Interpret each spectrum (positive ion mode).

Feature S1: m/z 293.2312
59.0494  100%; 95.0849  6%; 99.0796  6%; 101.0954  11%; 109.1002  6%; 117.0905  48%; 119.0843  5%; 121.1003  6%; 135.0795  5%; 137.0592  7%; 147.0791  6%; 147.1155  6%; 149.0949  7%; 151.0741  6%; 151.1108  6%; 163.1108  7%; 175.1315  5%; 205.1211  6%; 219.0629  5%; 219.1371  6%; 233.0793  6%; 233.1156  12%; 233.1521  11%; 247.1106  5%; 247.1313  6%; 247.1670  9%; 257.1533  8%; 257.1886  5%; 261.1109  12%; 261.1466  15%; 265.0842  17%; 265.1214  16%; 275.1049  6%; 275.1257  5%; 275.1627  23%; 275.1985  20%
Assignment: C15H33O5+; most likely C15H32O5 as [M+H]+. No structure assigned. Class: Organooxygen compounds. Estimated probability 0.94. Retention 7.1 min.
Peak formulas, by exact mass: 59.0494: C3H7O+; 95.0849: C7H11+; 99.0796: C6H11O+; 101.0954: C6H13O+; 109.1002: C8H13+; 117.0905: C6H13O2+; 119.0843: C9H11+; 121.1003: C9H13+; 135.0795: C9H11O+; 147.1155: C11H15+; 149.0949: C10H13O+; 151.1108: C10H15O+; 175.1315: C9H19O3+
Structure candidates for C15H32O5 [M+H]+, most likely first: 0.11 CC(O)COC(C)COC(C)COC(C)COC(C)C; 0.05 CC(C)OC(C)COC(C)COC(C)COC(C)CO; 0.84 none of these

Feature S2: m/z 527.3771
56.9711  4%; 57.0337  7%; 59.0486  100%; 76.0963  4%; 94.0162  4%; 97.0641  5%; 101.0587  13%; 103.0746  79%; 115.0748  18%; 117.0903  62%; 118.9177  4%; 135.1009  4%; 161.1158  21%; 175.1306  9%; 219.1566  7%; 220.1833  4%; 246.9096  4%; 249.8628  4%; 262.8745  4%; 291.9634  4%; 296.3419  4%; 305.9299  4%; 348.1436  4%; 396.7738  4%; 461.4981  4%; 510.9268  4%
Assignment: C26H55O10+; most likely C26H54O10 as [M+H]+. No structure assigned. Class: Organooxygen compounds. Estimated probability 0.95. Retention 7.1 min.
Peak formulas, by exact mass: 57.0337: C3H5O+; 59.0486: C3H7O+; 97.0641: C6H9O+; 101.0587: C5H9O2+; 103.0746: C5H11O2+; 115.0748: C6H11O2+; 117.0903: C6H13O2+; 135.1009: C6H15O3+; 161.1158: C8H17O3+

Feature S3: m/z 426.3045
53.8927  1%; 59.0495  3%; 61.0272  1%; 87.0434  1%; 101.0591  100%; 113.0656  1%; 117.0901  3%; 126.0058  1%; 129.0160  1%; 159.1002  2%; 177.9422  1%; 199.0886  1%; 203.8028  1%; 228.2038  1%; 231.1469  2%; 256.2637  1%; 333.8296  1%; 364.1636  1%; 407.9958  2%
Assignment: C20H44NO8+; most likely C20H40O8 as [M+NH4]+. No structure assigned. Class: Carboxylic acids and derivatives. Estimated probability 0.91. Retention 7.3 min.
Peak formulas, by exact mass: 101.0591: C5H9O2+
Structure candidates for C20H40O8 [M+NH4]+, most likely first: 0.11 CC(=O)OCC(C)OCC(C)OCC(C)OCC(C)OCC(C)OCC(C)O (in silico); 0.03 CC(=O)OC(C)COC(C)COC(C)COC(C)COC(C)COC(C)CO (in silico); 0.86 none of these

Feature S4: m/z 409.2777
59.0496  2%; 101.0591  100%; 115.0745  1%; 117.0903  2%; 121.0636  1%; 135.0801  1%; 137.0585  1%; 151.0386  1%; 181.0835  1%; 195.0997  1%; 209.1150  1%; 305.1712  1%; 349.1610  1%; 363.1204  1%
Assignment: Composition C20H41O8+; not identified further. Estimated probability 0.92. Retention 7.3 min.
Peak formulas, by exact mass: 101.0591: C5H9O2+
Structure candidates for C20H40O8 [M+H]+, most likely first: 0.11 CC(=O)OCC(C)OCC(C)OCC(C)OCC(C)OCC(C)OCC(C)O (in silico); 0.08 CC(=O)OC(C)COC(C)COC(C)COC(C)COC(C)COC(C)CO (in silico); 0.81 none of these

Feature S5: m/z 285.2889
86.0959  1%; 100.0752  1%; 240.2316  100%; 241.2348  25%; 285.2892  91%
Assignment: C17H37N2O+; most likely C17H36N2O as [M+H]+. No structure assigned. Estimated probability 0.90. Retention 7.7 min.
Peak formulas, by exact mass: 240.2316: C15H30NO+ loss of C2H7N; 285.2892: precursor
Structure candidates for C17H36N2O [M+H]+, most likely first: 0.25 N-[2-(dimethylamino)ethyl]tridecanamide, CCCCCCCCCCCCC(=O)NCCN(C)C; 0.11 N-[3-(Dimethylamino)propyl]dodecanamide, CCCCCCCCCCCC(=O)NCCCN(C)C; 0.05 N-[3-(ethylamino)propyl]dodecanamide, CCCCCCCCCCCC(=O)NCCCNCC; 0.59 none of these

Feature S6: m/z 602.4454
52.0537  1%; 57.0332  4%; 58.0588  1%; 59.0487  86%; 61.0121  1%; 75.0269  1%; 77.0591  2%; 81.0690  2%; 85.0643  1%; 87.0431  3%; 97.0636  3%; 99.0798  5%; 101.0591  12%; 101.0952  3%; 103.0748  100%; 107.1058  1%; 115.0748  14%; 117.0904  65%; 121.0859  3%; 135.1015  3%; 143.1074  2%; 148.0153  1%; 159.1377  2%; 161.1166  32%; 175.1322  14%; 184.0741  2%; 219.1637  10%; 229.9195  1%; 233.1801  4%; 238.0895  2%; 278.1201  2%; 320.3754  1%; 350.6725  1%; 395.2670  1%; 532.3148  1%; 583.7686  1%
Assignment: C29H64NO11+; most likely C29H60O11 as [M+NH4]+. No structure assigned. Class: Organooxygen compounds. Estimated probability 0.98. Retention 7.8 min.
Peak formulas, by exact mass: 59.0487: C3H7O+; 99.0798: C6H11O+; 101.0591: C5H9O2+; 103.0748: C5H11O2+; 115.0748: C6H11O2+; 117.0904: C6H13O2+; 161.1166: C8H17O3+; 175.1322: C9H19O3+
Structure candidates for C29H60O11 [M+NH4]+, most likely first: 0.09 CC(O)COC(C)COC(C)COC(C)COC(C)COC(C)COC(C)COC(C)COC(C)COCCO (in silico); 0.04 CCOCC(O)COC(C)COC(C)COC(C)COC(C)COC(C)COC(C)COC(C)COC(C)CO; 0.87 none of these

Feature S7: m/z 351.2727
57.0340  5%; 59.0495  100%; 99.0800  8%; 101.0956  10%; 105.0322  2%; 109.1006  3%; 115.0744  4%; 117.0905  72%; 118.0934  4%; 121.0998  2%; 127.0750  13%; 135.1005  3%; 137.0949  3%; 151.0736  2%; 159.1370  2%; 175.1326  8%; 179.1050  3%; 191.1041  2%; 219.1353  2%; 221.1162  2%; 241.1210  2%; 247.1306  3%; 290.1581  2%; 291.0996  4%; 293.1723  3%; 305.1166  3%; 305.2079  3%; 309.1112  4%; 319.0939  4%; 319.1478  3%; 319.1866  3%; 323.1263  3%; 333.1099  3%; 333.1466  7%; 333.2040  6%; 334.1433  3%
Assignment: C18H39O6+; most likely C18H38O6 as [M+H]+. No structure assigned. Class: Organooxygen compounds. Estimated probability 0.96. Retention 7.9 min.
Peak formulas, by exact mass: 57.0340: C3H5O+; 59.0495: C3H7O+; 99.0800: C6H11O+; 101.0956: C6H13O+; 117.0905: C6H13O2+; 127.0750: C7H11O2+; 175.1326: C9H19O3+
Structure candidates for C18H38O6 [M+H]+, most likely first: 0.10 CCCOC(C)COC(C)COC(C)COC(C)COC(C)CO; 0.09 CC(C)OC(C)COC(C)COC(C)COC(C)COC(C)CO; 0.08 CC(O)COC(C)COC(C)COC(C)COC(C)COC(C)C (in silico); 0.73 none of these

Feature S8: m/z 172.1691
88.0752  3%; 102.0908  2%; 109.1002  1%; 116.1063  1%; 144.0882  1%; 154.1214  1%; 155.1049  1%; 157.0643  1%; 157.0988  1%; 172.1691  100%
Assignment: C10H22NO+; most likely C10H21NO as [M+H]+. No structure assigned. Estimated probability 0.95. Retention 7.9 min.
Peak formulas, by exact mass: 88.0752: C4H10NO+ loss of C6H12; 102.0908: C5H12NO+ loss of C5H10; 109.1002: C8H13+ loss of C2H9NO; 116.1063: C6H14NO+ loss of C4H8; 172.1691: precursor
Structure candidates for C10H21NO [M+H]+, most likely first: 0.13 Decanamide, CCCCCCCCCC(N)=O; 0.87 none of these

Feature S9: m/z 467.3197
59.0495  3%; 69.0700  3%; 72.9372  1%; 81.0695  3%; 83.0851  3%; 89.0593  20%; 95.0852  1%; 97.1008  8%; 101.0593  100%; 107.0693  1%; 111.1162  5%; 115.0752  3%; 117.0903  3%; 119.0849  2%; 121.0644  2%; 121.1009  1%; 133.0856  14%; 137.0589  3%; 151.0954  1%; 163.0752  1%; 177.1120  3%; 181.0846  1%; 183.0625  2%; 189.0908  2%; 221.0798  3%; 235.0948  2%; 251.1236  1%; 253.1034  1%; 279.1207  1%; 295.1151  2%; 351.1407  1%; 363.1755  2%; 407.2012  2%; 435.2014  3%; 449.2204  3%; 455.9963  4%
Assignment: C23H47O9+; most likely C23H46O9 as [M+H]+. No structure assigned. Estimated probability 0.91. Retention 8.1 min.
Peak formulas, by exact mass: 89.0593: C4H9O2+; 97.1008: C7H13+; 101.0593: C5H9O2+; 111.1162: C8H15+; 133.0856: C6H13O3+
Structure candidates for C23H46O9 [M+H]+, most likely first: 0.10 CC(=O)OC(C)COC(C)COC(C)COC(C)COC(C)COC(C)COC(C)CO (in silico); 0.04 CC(=O)OCC(C)OCC(C)OCC(C)OCC(C)OCC(C)OCC(C)OCC(C)O (in silico); 0.86 none of these

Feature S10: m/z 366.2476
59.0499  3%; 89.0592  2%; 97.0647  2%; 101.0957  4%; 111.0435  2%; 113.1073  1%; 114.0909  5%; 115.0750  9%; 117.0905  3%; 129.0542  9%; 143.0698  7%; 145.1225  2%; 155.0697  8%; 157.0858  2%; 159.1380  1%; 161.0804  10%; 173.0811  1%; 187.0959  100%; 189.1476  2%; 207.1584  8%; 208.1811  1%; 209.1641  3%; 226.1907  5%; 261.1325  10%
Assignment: C17H36NO7+; most likely C17H32O7 as [M+NH4]+. No structure assigned. Estimated probability 0.97. Retention 8.2 min.
Peak formulas, by exact mass: 101.0957: C6H13O+; 115.0750: C6H11O2+; 129.0542: C6H9O3+; 143.0698: C7H11O3+; 155.0697: C8H11O3+; 161.0804: C7H13O4+; 187.0959: C9H15O4+; 207.1584: C10H23O4+
Structure candidates for C17H32O7 [M+NH4]+, most likely first: 0.15 CCCCOCCOCCOCCOC(=O)CCCCC(=O)OC (in silico); 0.85 none of these

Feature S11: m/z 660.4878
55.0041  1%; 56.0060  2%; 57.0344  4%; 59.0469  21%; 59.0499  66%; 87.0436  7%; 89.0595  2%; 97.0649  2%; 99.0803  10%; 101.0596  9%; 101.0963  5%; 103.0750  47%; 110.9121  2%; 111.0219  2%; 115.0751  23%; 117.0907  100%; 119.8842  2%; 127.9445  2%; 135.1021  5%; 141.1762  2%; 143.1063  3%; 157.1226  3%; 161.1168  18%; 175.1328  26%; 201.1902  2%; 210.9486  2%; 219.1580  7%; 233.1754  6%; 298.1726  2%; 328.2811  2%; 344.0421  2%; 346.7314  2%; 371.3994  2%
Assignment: C32H70NO12+; most likely C32H66O12 as [M+NH4]+. No structure assigned. Estimated probability 0.96. Retention 8.3 min.
Peak formulas, by exact mass: 59.0499: C3H7O+; 87.0436: C4H7O2+; 99.0803: C6H11O+; 101.0596: C5H9O2+; 101.0963: C6H13O+; 103.0750: C5H11O2+; 115.0751: C6H11O2+; 117.0907: C6H13O2+; 161.1168: C8H17O3+; 175.1328: C9H19O3+; 219.1580: C11H23O4+
Structure candidates for C32H66O12 [M+NH4]+, most likely first: 0.07 CCOCC(O)COC(C)COC(C)COC(C)COC(C)COC(C)COC(C)COC(C)COC(C)COC(C)CO; 0.06 CC(CO)OCC(C)OCC(C)OCC(C)OCC(C)OCC(C)OCC(C)OCC(C)OCC(C)OCC(C)OCCO (in silico); 0.87 none of these

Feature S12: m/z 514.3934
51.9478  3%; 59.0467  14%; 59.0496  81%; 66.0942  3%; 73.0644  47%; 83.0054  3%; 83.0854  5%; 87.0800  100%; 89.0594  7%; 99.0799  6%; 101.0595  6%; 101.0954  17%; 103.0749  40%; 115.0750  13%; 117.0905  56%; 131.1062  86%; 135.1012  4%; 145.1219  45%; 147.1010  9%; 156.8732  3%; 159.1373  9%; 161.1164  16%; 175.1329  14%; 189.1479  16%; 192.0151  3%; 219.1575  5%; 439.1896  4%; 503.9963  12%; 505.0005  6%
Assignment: C25H56NO9+; most likely C25H52O9 as [M+NH4]+. No structure assigned. Class: Organooxygen compounds. Estimated probability 0.94. Retention 8.4 min.
Peak formulas, by exact mass: 59.0496: C3H7O+; 73.0644: C4H9O+; 83.0854: C6H11+; 87.0800: C5H11O+; 89.0594: C4H9O2+; 99.0799: C6H11O+; 101.0595: C5H9O2+; 101.0954: C6H13O+; 103.0749: C5H11O2+; 115.0750: C6H11O2+; 117.0905: C6H13O2+; 131.1062: C7H15O2+; 145.1219: C8H17O2+; 147.1010: C7H15O3+; 159.1373: C9H19O2+; 161.1164: C8H17O3+; 175.1329: C9H19O3+; 189.1479: C10H21O3+; 219.1575: C11H23O4+

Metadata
Source given for the study: environmental samples
Instrument: LTQ Orbitrap Elite
Material: sea spray aerosol on filter
Data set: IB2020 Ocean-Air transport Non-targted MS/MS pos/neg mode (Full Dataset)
